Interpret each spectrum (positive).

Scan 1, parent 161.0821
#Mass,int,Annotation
79.0293,13,C4H3N2+
92.0495,11,C6H6N+
93.0448,66,C5H5N2+
95.0604,20,C5H7N2+
96.0444,28,
107.0604,7,C6H7N2+
108.0556,7,C5H6N3+
111.0553,11,
119.0604,21,C7H7N2+
120.0557,100,C6H6N3+
121.0635,29,C6H7N3+•
134.0713,20,C7H8N3+
136.0506,5,
161.0823,100,C8H9N4+ (precursor)
Assignment: The ion is C8H9N4+. RT 0.0 min.

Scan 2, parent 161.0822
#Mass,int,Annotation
79.0293,13,C4H3N2+
92.0495,11,C6H6N+
93.0448,66,C5H5N2+
95.0604,19,C5H7N2+
96.0444,27,
107.0604,7,C6H7N2+
108.0556,7,C5H6N3+
111.0553,12,
119.0604,22,C7H7N2+
120.0557,95,C6H6N3+
121.0634,28,C6H7N3+•
134.0713,20,C7H8N3+
136.0506,5,
161.0822,100,C8H9N4+ (precursor)
Assignment: The ion is C8H9N4+. RT 0.1 min.

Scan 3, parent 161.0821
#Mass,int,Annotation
79.0292,13,C4H3N2+
92.0495,11,C6H6N+
93.0447,66,C5H5N2+
95.0603,19,C5H7N2+
96.0443,27,
107.0604,7,C6H7N2+
108.0556,7,C5H6N3+
111.0553,10,
119.0604,22,C7H7N2+
120.0556,97,C6H6N3+
121.0634,28,C6H7N3+•
134.0712,20,C7H8N3+
136.0504,5,
161.0822,100,C8H9N4+ (precursor)
Assignment: The ion is C8H9N4+. RT 0.2 min.

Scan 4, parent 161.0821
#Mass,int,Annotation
79.0292,13,C4H3N2+
92.0495,9,C6H6N+
93.0448,64,C5H5N2+
95.0604,19,C5H7N2+
96.0444,26,
107.0603,6,C6H7N2+
108.0556,7,C5H6N3+
111.0553,10,
119.0604,21,C7H7N2+
120.0556,92,C6H6N3+
121.0634,28,C6H7N3+•
134.0712,19,C7H8N3+
136.0505,5,
161.0822,100,C8H9N4+ (precursor)
Assignment: The ion is C8H9N4+. RT 0.4 min.

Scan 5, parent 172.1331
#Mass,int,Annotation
81.0701,5,C6H9+
83.0856,5,C6H11+
91.0543,3,
93.0699,3,
95.0856,6,C7H11+
107.9506,4,
109.1013,100,C8H13+
111.0806,4,C7H11O+
119.0856,8,C9H11+
125.9611,6,
130.9666,7,
137.0961,7,C9H13O+
148.9772,24,
155.1067,9,C9H15O2+
Assignment: The ion is C9H18NO2+. RT 4.0 min.

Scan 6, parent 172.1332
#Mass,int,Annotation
81.0701,5,C6H9+
83.0857,4,C6H11+
91.0543,3,
93.0700,3,
95.0856,7,C7H11+
109.1013,100,C8H13+
111.0804,5,C7H11O+
119.0856,8,C9H11+
125.9610,3,
130.9665,4,
137.0962,6,C9H13O+
148.9771,13,
155.1067,9,C9H15O2+
172.1334,3,C9H18NO2+ (precursor)
Assignment: The ion is C9H18NO2+. RT 4.1 min.

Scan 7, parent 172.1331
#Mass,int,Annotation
81.0701,5,C6H9+
83.0857,5,C6H11+
91.0542,3,
93.0699,3,
95.0856,7,C7H11+
109.1013,100,C8H13+
111.0805,4,
119.0856,8,C9H11+
125.9610,3,
130.9663,3,
137.0961,6,C9H13O+
148.9770,10,
155.1067,9,C9H15O2+
172.1335,3,C9H18NO2+ (precursor)
Assignment: The ion is C9H18NO2+. RT 4.3 min.

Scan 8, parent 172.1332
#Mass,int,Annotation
81.0701,6,C6H9+
83.0857,5,C6H11+
91.0544,3,
95.0856,8,C7H11+
107.9506,3,
109.1013,100,C8H13+
111.0806,4,C7H11O+
119.0856,8,C9H11+
125.9611,4,
130.9666,5,
137.0962,6,C9H13O+
148.9771,17,
155.1067,10,C9H15O2+
172.1330,3,C9H18NO2+ (precursor)
Assignment: The ion is C9H18NO2+. RT 4.4 min.

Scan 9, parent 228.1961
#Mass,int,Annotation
81.0701,42,C6H9+
83.0858,37,C6H11+
93.0700,13,C7H9+
95.0857,100,C7H11+
97.1013,26,C7H13+
109.1014,67,C8H13+
111.0807,12,C7H11O+
119.0859,19,C9H11+
133.1014,24,C10H13+
147.1169,16,C11H15+
163.9407,12,
175.1485,75,C13H19+
193.1589,31,C13H21O+
228.1964,15,C13H26NO2+ (precursor)
Assignment: The ion is C13H26NO2+. Likely class: Fatty Acyls. RT 8.1 min.

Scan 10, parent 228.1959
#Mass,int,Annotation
81.0701,42,C6H9+
83.0857,39,C6H11+
93.0699,15,C7H9+
95.0856,100,C7H11+
97.1012,29,C7H13+
109.1012,68,C8H13+
111.0804,12,C7H11O+
119.0856,17,C9H11+
133.1012,22,C10H13+
147.1170,12,C11H15+
151.1482,11,C11H19+
175.1482,71,C13H19+
193.1587,27,C13H21O+
228.1962,14,C13H26NO2+ (precursor)
Assignment: The ion is C13H26NO2+. Likely class: Fatty Acyls. RT 8.3 min.

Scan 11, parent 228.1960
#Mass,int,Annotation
81.0701,32,C6H9+
83.0857,37,C6H11+
93.0700,15,C7H9+
95.0856,100,C7H11+
97.1013,26,C7H13+
109.1013,65,C8H13+
119.0857,16,C9H11+
133.1013,20,C10H13+
147.1170,12,C11H15+
151.1482,14,C11H19+
163.9405,12,
175.1483,67,C13H19+
193.1588,29,C13H21O+
228.1963,13,C13H26NO2+ (precursor)
Assignment: The ion is C13H26NO2+. Likely class: Fatty Acyls. RT 8.4 min.

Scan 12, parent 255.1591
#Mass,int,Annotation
95.0852,5,C7H11+
109.1013,17,C8H13+
111.0805,2,
125.0964,5,C8H13O+
135.0807,3,
137.0962,7,C9H13O+
139.0755,14,C8H11O2+
149.1326,11,C11H17+
151.1120,3,
151.1483,13,C11H19+
167.1435,8,C11H19O+
191.1432,4,C13H19O+
195.1380,100,C12H19O2+
255.1591,16,C14H23O4+ (precursor)
Assignment: The ion is C14H23O4+. RT 8.5 min.

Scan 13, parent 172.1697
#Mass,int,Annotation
81.0701,2,C6H9+
83.0856,2,C6H11+
88.0758,22,C4H10NO+
95.0855,2,C7H11+
102.0915,13,C5H12NO+
109.1013,19,C8H13+
116.1070,3,C6H14NO+
125.9610,2,
130.0100,2,
130.0496,1,
130.9666,2,
148.9772,8,
155.1066,2,
172.1697,100,C10H22NO+ (precursor)
Assignment: Likely formula C10H21NO ([M+H]+, ion C10H22NO+). RT 9.1 min.
Possible structures for C10H21NO [M+H]+ (probability): 0.19 Decanamide, CCCCCCCCCC(N)=O; 0.81 none of these

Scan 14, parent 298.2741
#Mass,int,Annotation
81.0701,89,C6H9+
83.0857,96,C6H11+
95.0856,100,C7H11+
97.1013,93,C7H13+
109.1012,67,C8H13+
111.1169,41,C8H15+
119.0858,30,C9H11+
121.1010,26,C9H13+
123.1170,39,C9H15+
133.1012,33,C10H13+
147.1167,39,C11H15+
245.2265,69,C18H29+
263.2372,52,C18H31O+
298.2744,32,C18H36NO2+ (precursor)
Assignment: The ion is C18H36NO2+. Likely class: Fatty Acyls. RT 9.4 min.

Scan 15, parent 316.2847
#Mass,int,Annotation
81.0700,87,C6H9+
83.0857,72,C6H11+
87.0441,52,C4H7O2+
95.0856,100,C7H11+
97.1012,76,C7H13+
109.1012,72,C8H13+
123.1169,40,C9H15+
133.1013,33,C10H13+
147.1169,36,C11H15+
245.2265,80,C18H29+
256.2639,51,C16H34NO+
263.2374,65,C18H31O+
280.2633,36,C18H34NO+
316.2855,81,C18H38NO3+ (precursor)
Assignment: The ion is C18H38NO3+. RT 9.4 min.

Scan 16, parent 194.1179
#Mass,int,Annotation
107.0493,3,C7H7O+
130.0166,2,
134.0594,1,
135.0441,40,C8H7O2+
151.0630,2,
152.1423,1,
166.0864,11,C9H12NO2+
176.0702,1,
179.0939,6,C10H13NO2+•
194.1175,100,C11H16NO2+ (precursor)
Assignment: The ion is C11H16NO2+. RT 9.5 min.
Possible structures for C11H16NO2 [M]+ (probability): 0.30 (4-carboxyphenyl)methyl-trimethylazanium, C[N+](C)(C)Cc1ccc(C(=O)O)cc1; 0.70 none of these

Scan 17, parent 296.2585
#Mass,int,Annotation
81.0701,27,C6H9+
93.0699,11,C7H9+
95.0856,30,C7H11+
107.0856,11,C8H11+
109.1013,43,C8H13+
119.0855,16,C9H11+
123.1170,13,C9H15+
127.1118,100,C8H15O+
135.1169,40,C10H15+
153.1274,18,C10H17O+
169.1224,47,C10H17O2+
261.2213,15,C18H29O+
279.2321,93,C18H31O2+
296.2596,24,C18H34NO2+ (precursor)
Assignment: The ion is C18H34NO2+. RT 10.2 min.

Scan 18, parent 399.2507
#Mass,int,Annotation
83.0857,27,C6H11+
98.9842,16,H4O4P+
101.0962,41,C6H13O+
125.0001,4,C2H6O4P+
142.1228,4,
143.0104,18,C2H8O5P+
199.0731,100,C6H16O5P+
225.0900,2,
299.1619,40,C12H28O6P+
358.1507,15,
368.3681,3,
370.3828,3,
381.3127,5,
399.2549,8,C18H40O7P+ (precursor)
Assignment: [M+H]+ of C18H39O7P. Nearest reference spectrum Tri(butoxyethyl)phosphate, O(CCCC)CCOP(=O)(OCCOCCCC)OCCOCCCC; the fit is partial, so an isomer is as likely. Belongs to Organic phosphoric acids and derivatives. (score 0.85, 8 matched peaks). RT 10.5 min.

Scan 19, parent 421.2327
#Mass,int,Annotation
146.9818,28,C2H5NaO4P+
176.8083,1,
203.0453,6,C6H13NaO4P+
221.0552,9,C6H15NaO5P+
246.0399,1,
264.1390,1,
303.1181,1,
321.1442,34,C12H27NaO6P+
421.2325,100,C18H39NaO7P+ (precursor)
Assignment: Likely formula C18H39O7P ([M+Na]+, ion C18H39NaO7P+). Likely class: Organic phosphoric acids and derivatives. RT 10.5 min.
Possible structures for C18H39O7P [M+Na]+ (probability): 0.17 Tri(butoxyethyl)phosphate, CCCCOCCOP(=O)(OCCOCCCC)OCCOCCCC; 0.83 none of these

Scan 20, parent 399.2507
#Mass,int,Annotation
83.0856,28,C6H11+
98.9842,15,H4O4P+
101.0961,29,C6H13O+
124.9996,5,C2H6O4P+
142.1226,5,
142.9388,21,
143.0103,16,C2H8O5P+
199.0731,100,C6H16O5P+
297.2949,3,
299.1620,38,C12H28O6P+
325.3252,7,
358.1507,15,
370.3815,3,
381.3104,5,
Assignment: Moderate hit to Tri(butoxyethyl)phosphate, CCCCOCCOP(=O)(OCCOCCCC)OCCOCCCC; C18H39O7P as [M+H]+. The formula is firmer than the structure. Compound class: Organic acids and derivatives > Organic phosphoric acids and derivatives. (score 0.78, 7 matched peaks). RT 10.6 min.

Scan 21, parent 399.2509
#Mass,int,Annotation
83.0858,28,C6H11+
98.9843,14,H4O4P+
101.0963,43,C6H13O+
109.1015,5,
123.0424,4,
124.9999,6,C2H6O4P+
142.1230,8,
142.9381,6,
143.0099,15,C2H8O5P+
153.0894,4,
199.0730,100,C6H16O5P+
287.1249,5,
299.1623,33,C12H28O6P+
358.1500,11,
Assignment: Formula C18H39O7P, ion [M+H]+. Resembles Tri(butoxyethyl)phosphate (CCCCOCCOP(=O)(OCCOCCCC)OCCOCCCC) but not peak for peak; possibly an isomer. (Organic acids and derivatives > Organic phosphoric acids and derivatives). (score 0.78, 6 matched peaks). RT 10.7 min.

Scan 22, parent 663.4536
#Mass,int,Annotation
242.1599,2,
260.0857,2,
268.7745,2,
315.1896,4,
327.0782,22,
383.1413,46,C22H24O4P+
439.2036,58,C26H32O4P+
495.2660,100,C30H40O4P+
551.3289,62,C34H48O4P+
607.3901,40,C38H56O4P+
663.4590,15,C42H64O4P+ (precursor)
Assignment: C42H63O4P, seen as [M+H]+. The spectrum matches Tris(2,4-di-tert-butylphenyl)phosphate, CC(C)(C)c1ccc(OP(=O)(Oc2ccc(C(C)(C)C)cc2C(C)(C)C)Oc2ccc(C(C)(C)C)cc2C(C)(C)C)c(C(C)(C)C)c1 (MSI level 2). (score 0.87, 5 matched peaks). RT 10.8 min.

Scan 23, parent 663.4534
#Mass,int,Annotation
327.0782,23,
383.1407,38,C22H24O4P+
439.2034,58,C26H32O4P+
495.2660,100,C30H40O4P+
551.3282,52,C34H48O4P+
607.3911,31,C38H56O4P+
663.4543,6,C42H64O4P+ (precursor)
Assignment: C42H63O4P, seen as [M+H]+. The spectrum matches Tris(2,4-di-tert-butylphenyl)phosphate, CC(C)(C)c1ccc(OP(=O)(Oc2ccc(C(C)(C)C)cc2C(C)(C)C)Oc2ccc(C(C)(C)C)cc2C(C)(C)C)c(C(C)(C)C)c1 (MSI level 2). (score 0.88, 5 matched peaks). RT 10.9 min.

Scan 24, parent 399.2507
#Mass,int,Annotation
81.0702,6,
83.0858,26,C6H11+
95.0857,10,
98.9843,15,H4O4P+
101.0963,39,C6H13O+
107.0859,5,
109.1014,7,
121.1020,4,
123.1166,5,
125.0000,6,C2H6O4P+
142.1227,4,
143.0107,16,C2H8O5P+
199.0732,100,C6H16O5P+
299.1624,34,C12H28O6P+
Assignment: [M+H]+ of C18H39O7P. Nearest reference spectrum Tri(butoxyethyl)phosphate, CCCCOCCOP(=O)(OCCOCCCC)OCCOCCCC; the fit is partial, so an isomer is as likely. (Organic acids and derivatives > Organic phosphoric acids and derivatives). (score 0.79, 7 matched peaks). RT 11.0 min.

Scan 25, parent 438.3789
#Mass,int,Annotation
85.1013,31,C6H13+
89.0598,100,
95.0859,5,C7H11+
97.0648,5,C6H9O+
99.0442,5,C5H7O2+
130.0858,4,
131.1066,11,C7H15O2+
133.0861,36,
151.0975,5,C6H15O4+
177.1125,7,
229.2165,9,C14H29O2+
239.1485,24,C10H23O6+
287.2580,10,
421.3549,18,
Assignment: Likely formula C23H48O6 ([M+NH4]+, ion C23H52NO6+). RT 11.0 min.
Possible structures for C23H48O6 [M+NH4]+ (probability): 0.30 2-[2-[2-[2-(2-tridecoxyethoxy)ethoxy]ethoxy]ethoxy]ethanol, CCCCCCCCCCCCCOCCOCCOCCOCCOCCO; 0.70 none of these

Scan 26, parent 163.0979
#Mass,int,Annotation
81.0449,28,C4H5N2+
82.0527,18,
95.0604,11,C5H7N2+
97.0761,9,C5H9N2+
120.0560,3,
121.0761,5,C7H9N2+
122.0714,100,C6H8N3+
123.0792,19,C6H9N3+•
136.0870,28,C7H10N3+
140.0820,16,
146.0712,4,
163.0979,87,C8H11N4+ (precursor)
Assignment: The ion is C8H11N4+. RT 11.1 min.

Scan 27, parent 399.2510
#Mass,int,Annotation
81.0701,4,
83.0856,30,C6H11+
95.0857,4,
98.9842,21,H4O4P+
101.0963,32,C6H13O+
105.0695,4,
109.1013,7,
111.0445,4,
121.1015,4,
124.9994,6,C2H6O4P+
135.1173,5,
143.0104,20,C2H8O5P+
199.0731,100,C6H16O5P+
299.1617,31,C12H28O6P+
Assignment: Formula C18H39O7P, ion [M+H]+. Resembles Tri(butoxyethyl)phosphate (O=P(OCCOCCCC)(OCCOCCCC)OCCOCCCC) but not peak for peak; possibly an isomer. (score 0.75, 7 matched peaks). RT 11.1 min.

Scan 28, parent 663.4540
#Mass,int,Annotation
327.0783,23,
383.1407,37,C22H24O4P+
439.2034,54,C26H32O4P+
495.2663,100,C30H40O4P+
551.3287,55,C34H48O4P+
607.3914,29,C38H56O4P+
663.4551,7,C42H64O4P+ (precursor)
Assignment: [M+H]+, C42H63O4P, CC(C)(C)c1cc(C(C)(C)C)ccc1OP(=O)(Oc1ccc(C(C)(C)C)cc1C(C)(C)C)Oc1ccc(C(C)(C)C)cc1C(C)(C)C, Tris(2,4-di-tert-butylphenyl)phosphate [level 2]. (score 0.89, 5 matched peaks). RT 11.1 min.

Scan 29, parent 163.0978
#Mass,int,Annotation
81.0449,30,C4H5N2+
82.0527,20,
95.0604,14,C5H7N2+
97.0761,11,C5H9N2+
120.0557,4,
121.0761,5,C7H9N2+
122.0714,100,C6H8N3+
123.0792,21,C6H9N3+•
136.0871,33,C7H10N3+
140.0819,16,
146.0715,4,
163.0980,94,C8H11N4+ (precursor)
Assignment: The ion is C8H11N4+. RT 11.2 min.

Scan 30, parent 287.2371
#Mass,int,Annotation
81.0700,4,C6H9+
93.0700,10,C7H9+
95.0856,3,C7H11+
107.0857,4,C8H11+
109.1013,12,C8H13+
121.0650,5,C8H9O+
121.1013,3,C9H13+
123.1166,4,C9H15+
135.1170,4,C10H15+
163.1116,3,C11H15O+
217.1582,2,C15H21O+
244.1812,5,
269.2258,3,C20H29+
287.2371,100,C20H31O+ (precursor)
Assignment: The ion is C20H31O+. RT 11.2 min.

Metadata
Source given for the study: environmental samples
Instrument: Q Exactive
Material: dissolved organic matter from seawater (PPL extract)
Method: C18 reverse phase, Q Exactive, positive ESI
Extract: solid phase extraction (PPL), methanol
Dataset: Lab ETNP 2017 and 2018
Tags: DOM, marine metabolomes
Repository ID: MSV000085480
